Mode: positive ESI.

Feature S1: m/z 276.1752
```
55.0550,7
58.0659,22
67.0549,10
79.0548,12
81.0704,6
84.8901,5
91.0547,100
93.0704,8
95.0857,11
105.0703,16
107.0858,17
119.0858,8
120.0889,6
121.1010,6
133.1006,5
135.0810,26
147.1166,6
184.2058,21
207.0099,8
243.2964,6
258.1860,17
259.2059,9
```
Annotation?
The ion is C20H22N+. Eluted at 5.7 min.
Assigned peaks: 55.0550 C4H7+; 58.0659 C3H8N+; 67.0549 C5H7+; 79.0548 C6H7+; 81.0704 C6H9+; 91.0547 C7H7+; 93.0704 C7H9+; 95.0857 C7H11+; 105.0703 C8H9+; 107.0858 C8H11+; 119.0858 C9H11+; 121.1010 C9H13+; 133.1006 C10H13+; 147.1166 C11H15+

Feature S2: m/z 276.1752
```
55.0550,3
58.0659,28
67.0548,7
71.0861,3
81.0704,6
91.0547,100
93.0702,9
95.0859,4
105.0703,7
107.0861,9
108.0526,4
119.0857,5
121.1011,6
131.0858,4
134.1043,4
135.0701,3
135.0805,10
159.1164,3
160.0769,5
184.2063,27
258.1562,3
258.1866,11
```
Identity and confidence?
The ion is C20H22N+. Eluted at 5.8 min.
Assigned peaks: 58.0659 C3H8N+; 67.0548 C5H7+; 81.0704 C6H9+; 91.0547 C7H7+; 93.0702 C7H9+; 95.0859 C7H11+; 105.0703 C8H9+; 107.0861 C8H11+; 119.0857 C9H11+; 121.1011 C9H13+

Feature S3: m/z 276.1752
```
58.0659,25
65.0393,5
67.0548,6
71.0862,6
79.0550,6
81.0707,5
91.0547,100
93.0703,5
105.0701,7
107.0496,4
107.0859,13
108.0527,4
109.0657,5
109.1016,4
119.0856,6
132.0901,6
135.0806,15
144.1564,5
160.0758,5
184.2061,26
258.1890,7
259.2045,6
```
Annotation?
The ion is C20H22N+. Eluted at 5.8 min.
Assigned peaks: 58.0659 C3H8N+; 65.0393 C5H5+; 67.0548 C5H7+; 71.0862 C5H11+; 79.0550 C6H7+; 81.0707 C6H9+; 91.0547 C7H7+; 93.0703 C7H9+; 105.0701 C8H9+; 107.0859 C8H11+; 109.1016 C8H13+; 119.0856 C9H11+

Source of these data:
Source given for the study: chemicals
MS platform: Q Exactive Plus
Preparation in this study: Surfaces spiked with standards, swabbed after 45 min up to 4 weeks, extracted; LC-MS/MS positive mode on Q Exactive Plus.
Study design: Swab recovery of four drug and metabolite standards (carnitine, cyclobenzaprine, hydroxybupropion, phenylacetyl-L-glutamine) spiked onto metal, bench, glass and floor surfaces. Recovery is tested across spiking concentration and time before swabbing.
Setting: Bench surface
Dose: 50 uM
Material: phenylacetyl L-glutamine
Time: 10080 min
Project: Swabbing Project Massive Documents data
MassIVE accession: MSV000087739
